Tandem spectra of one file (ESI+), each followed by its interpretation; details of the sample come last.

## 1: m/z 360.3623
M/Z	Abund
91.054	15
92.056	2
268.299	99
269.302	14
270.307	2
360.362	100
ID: Cetalkonium, CCCCCCCCCCCCCCCC[N+](C)(C)Cc1ccccc1 or a close isomer (C25H46N, [M]+). Likely class: Benzene and substituted derivatives. Elutes at 8.7 min.
Fragment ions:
  91.054 C7H7+
  268.299 C18H38N+
  360.362 C25H46N+ precursor
Ranked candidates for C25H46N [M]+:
  Cetalkonium, CCCCCCCCCCCCCCCC[N+](C)(C)Cc1ccccc1 0.97
  something else 0.03

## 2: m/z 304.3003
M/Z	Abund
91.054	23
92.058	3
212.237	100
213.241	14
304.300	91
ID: Benzododecinium, CCCCCCCCCCCC[N+](C)(C)Cc1ccccc1 or a close isomer (C21H38N, [M]+). Likely class: Benzene and substituted derivatives. Elutes at 7.4 min.
Fragment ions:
  91.054 C7H7+
  212.237 C14H30N+
  304.300 C21H38N+ precursor
Ranked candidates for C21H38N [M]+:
  Benzododecinium, CCCCCCCCCCCC[N+](C)(C)Cc1ccccc1 0.97
  something else 0.03

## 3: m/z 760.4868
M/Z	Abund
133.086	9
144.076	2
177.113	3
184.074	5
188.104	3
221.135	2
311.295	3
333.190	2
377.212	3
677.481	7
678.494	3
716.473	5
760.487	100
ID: Formula only (level 4): ion C43H71NO8P+; adduct uncertain. Elutes at 9.8 min.
Fragment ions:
  311.295 C20H39O2+
  716.473 C41H67NO7P+
  760.487 C43H71NO8P+ precursor

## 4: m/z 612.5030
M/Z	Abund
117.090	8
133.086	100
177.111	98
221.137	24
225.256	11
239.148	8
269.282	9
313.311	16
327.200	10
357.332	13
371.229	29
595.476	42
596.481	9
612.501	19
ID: C32H70NO9+; most likely C32H66O9 as [M+NH4]+. No structure assigned. Likely class: Organooxygen compounds. Elutes at 10.5 min.
Fragment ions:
  117.090 C6H13O2+
  225.256 C16H33+
  239.148 C10H23O6+
  269.282 C18H37O+
  313.311 C20H41O2+
  327.200 C14H31O8+
  371.229 C16H35O9+
  595.476 C32H67O9+
  612.501 C32H70NO9+ precursor
Ranked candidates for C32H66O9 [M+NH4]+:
  CCCCCCCCCCCCCCCCOCCOCCOCCOCCOCCOCCOCCOCCO 0.48
  something else 0.52

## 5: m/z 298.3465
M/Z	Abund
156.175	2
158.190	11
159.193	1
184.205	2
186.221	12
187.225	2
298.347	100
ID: Composition C20H44N+; not identified further. Likely class: Organonitrogen compounds. Elutes at 7.8 min.
Fragment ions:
  156.175 C10H22N+
  158.190 C10H24N+
  184.205 C12H26N+
  186.221 C12H28N+
  298.347 C20H44N+ precursor

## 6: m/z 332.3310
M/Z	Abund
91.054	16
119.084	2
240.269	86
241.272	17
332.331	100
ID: Benzyl-dimethyl-tetradecylammonium, CCCCCCCCCCCCCC[N+](C)(C)Cc1ccccc1 or a close isomer (C23H42N, [M]+). Likely class: Benzene and substituted derivatives. Elutes at 8.0 min.
Fragment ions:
  91.054 C7H7+
  240.269 C16H34N+
  332.331 C23H42N+ precursor
Ranked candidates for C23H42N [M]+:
  Benzyl-dimethyl-tetradecylammonium, CCCCCCCCCCCCCC[N+](C)(C)Cc1ccccc1 0.97
  something else 0.03

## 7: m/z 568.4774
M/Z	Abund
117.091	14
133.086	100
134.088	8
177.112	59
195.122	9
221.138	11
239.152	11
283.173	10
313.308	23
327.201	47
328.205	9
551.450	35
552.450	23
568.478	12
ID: Composition C30H66NO8+; not identified further. Likely class: Organooxygen compounds. Elutes at 10.5 min.
Fragment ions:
  117.091 C6H13O2+
  195.122 C8H19O5+
  283.173 C12H27O7+
  327.201 C14H31O8+
  551.450 C30H63O8+
  552.450 C29H62NO8+
  568.478 C30H66NO8+ precursor

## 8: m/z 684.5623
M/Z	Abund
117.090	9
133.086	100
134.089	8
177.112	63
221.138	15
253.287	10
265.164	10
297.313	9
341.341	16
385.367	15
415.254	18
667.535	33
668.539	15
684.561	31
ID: C36H78NO10+; most likely C36H74O10 as [M+NH4]+. No structure assigned. Likely class: Organooxygen compounds. Elutes at 11.3 min.
Fragment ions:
  117.090 C6H13O2+
  253.287 C18H37+
  265.164 C12H25O6+
  297.313 C20H41O+
  341.341 C22H45O2+
  415.254 C18H39O10+
  667.535 C36H75O10+
  684.561 C36H78NO10+ precursor
Ranked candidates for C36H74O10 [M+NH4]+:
  CCCCCCCCCCCCCCCCCCOCCOCCOCCOCCOCCOCCOCCOCCOCCO 0.50
  something else 0.50

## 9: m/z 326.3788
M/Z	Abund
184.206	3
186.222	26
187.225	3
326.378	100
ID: Didecyl-dimethylammonium, CCCCCCCCCC[N+](C)(C)CCCCCCCCCC or a close isomer (C22H48N, [M]+). Likely class: Organonitrogen compounds. Elutes at 8.4 min.
Fragment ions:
  184.206 C12H26N+
  186.222 C12H28N+
  326.378 C22H48N+ precursor
Ranked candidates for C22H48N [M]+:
  Didecyl-dimethylammonium, CCCCCCCCCC[N+](C)(C)CCCCCCCCCC 0.96
  something else 0.04

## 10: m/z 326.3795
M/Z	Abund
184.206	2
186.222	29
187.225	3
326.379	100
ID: Didecyl-dimethylammonium, CCCCCCCCCC[N+](C)(C)CCCCCCCCCC or a close isomer (C22H48N, [M]+). Likely class: Organonitrogen compounds. Elutes at 8.4 min.
Fragment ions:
  184.206 C12H26N+
  186.222 C12H28N+
  326.379 C22H48N+ precursor
Ranked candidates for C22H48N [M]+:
  Didecyl-dimethylammonium, CCCCCCCCCC[N+](C)(C)CCCCCCCCCC 0.96
  something else 0.04

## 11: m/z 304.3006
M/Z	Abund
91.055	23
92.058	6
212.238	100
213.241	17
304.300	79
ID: Benzododecinium, CCCCCCCCCCCC[N+](C)(C)Cc1ccccc1 or a close isomer (C21H38N, [M]+). Likely class: Benzene and substituted derivatives. Elutes at 7.4 min.
Fragment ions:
  91.055 C7H7+
  212.238 C14H30N+
  304.300 C21H38N+ precursor
Ranked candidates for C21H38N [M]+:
  Benzododecinium, CCCCCCCCCCCC[N+](C)(C)Cc1ccccc1 0.97
  something else 0.03

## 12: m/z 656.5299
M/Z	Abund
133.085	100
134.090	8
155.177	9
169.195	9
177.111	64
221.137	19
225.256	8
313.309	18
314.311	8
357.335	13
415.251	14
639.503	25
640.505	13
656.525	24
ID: C34H74NO10+; most likely C34H70O10 as [M+NH4]+. No structure assigned. Likely class: Organooxygen compounds. Elutes at 10.5 min.
Fragment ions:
  169.195 C12H25+
  225.256 C16H33+
  313.309 C20H41O2+
  357.335 C22H45O3+
  415.251 C18H39O10+
  639.503 C34H71O10+
  640.505 C33H70NO10+
  656.525 C34H74NO10+ precursor
Ranked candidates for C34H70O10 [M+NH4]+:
  CCCCCCCCCCCCCCCCOCCOCCOCCOCCOCCOCCOCCOCCOCCO 0.43
  something else 0.57

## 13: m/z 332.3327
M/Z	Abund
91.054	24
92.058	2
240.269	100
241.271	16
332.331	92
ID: Benzyl-dimethyl-tetradecylammonium, CCCCCCCCCCCCCC[N+](C)(C)Cc1ccccc1 or a close isomer (C23H42N, [M]+). Likely class: Benzene and substituted derivatives. Elutes at 8.1 min.
Fragment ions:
  91.054 C7H7+
  240.269 C16H34N+
  332.331 C23H42N+ precursor
Ranked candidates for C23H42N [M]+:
  Benzyl-dimethyl-tetradecylammonium, CCCCCCCCCCCCCC[N+](C)(C)Cc1ccccc1 0.97
  something else 0.03

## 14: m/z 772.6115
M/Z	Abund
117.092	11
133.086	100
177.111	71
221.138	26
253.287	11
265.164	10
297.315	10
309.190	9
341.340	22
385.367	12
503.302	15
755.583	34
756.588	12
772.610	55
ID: C40H86NO12+; most likely C40H82O12 as [M+NH4]+. No structure assigned. Likely class: Organooxygen compounds. Elutes at 11.2 min.
Fragment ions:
  117.092 C6H13O2+
  253.287 C18H37+
  265.164 C12H25O6+
  297.315 C20H41O+
  309.190 C14H29O7+
  341.340 C22H45O2+
  385.367 C24H49O3+
  503.302 C22H47O12+
  755.583 C40H83O12+
  772.610 C40H86NO12+ precursor
Ranked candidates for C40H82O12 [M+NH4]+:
  CCCCCCCCCCCCCCCCCCOCCOCCOCCOCCOCCOCCOCCOCCOCCOCCOCCO 0.45
  something else 0.55

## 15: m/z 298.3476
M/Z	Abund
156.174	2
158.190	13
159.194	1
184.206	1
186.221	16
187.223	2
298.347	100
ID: Composition C20H44N+; not identified further. Likely class: Organonitrogen compounds. Elutes at 7.8 min.
Fragment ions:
  156.174 C10H22N+
  158.190 C10H24N+
  184.206 C12H26N+
  186.221 C12H28N+
  298.347 C20H44N+ precursor

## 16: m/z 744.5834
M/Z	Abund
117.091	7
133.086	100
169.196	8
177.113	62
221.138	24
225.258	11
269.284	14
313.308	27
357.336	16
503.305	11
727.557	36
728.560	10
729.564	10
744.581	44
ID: C38H82NO12+; most likely C38H78O12 as [M+NH4]+. No structure assigned. Elutes at 10.4 min.
Fragment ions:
  117.091 C6H13O2+
  169.196 C12H25+
  225.258 C16H33+
  269.284 C18H37O+
  313.308 C20H41O2+
  357.336 C22H45O3+
  503.305 C22H47O12+
  727.557 C38H79O12+
  744.581 C38H82NO12+ precursor
Ranked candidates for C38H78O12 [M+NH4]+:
  CCCCCCCCCCCCCCCCOCCOCCOCCOCCOCCOCCOCCOCCOCCOCCOCCO 0.43
  something else 0.57

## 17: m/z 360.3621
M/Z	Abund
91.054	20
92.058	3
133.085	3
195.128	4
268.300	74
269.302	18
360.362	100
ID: Cetalkonium, CCCCCCCCCCCCCCCC[N+](C)(C)Cc1ccccc1 or a close isomer (C25H46N, [M]+). Likely class: Benzene and substituted derivatives. Elutes at 8.8 min.
Fragment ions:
  91.054 C7H7+
  268.300 C18H38N+
  360.362 C25H46N+ precursor
Ranked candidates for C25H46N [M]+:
  Cetalkonium, CCCCCCCCCCCCCCCC[N+](C)(C)Cc1ccccc1 0.97
  something else 0.03

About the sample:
Organism listed for the study: Homo sapiens
Acquired on: maXis
Health: no asthma
Material: child mattress dust
Study: Mattress Dust
Tags: asthma
MassIVE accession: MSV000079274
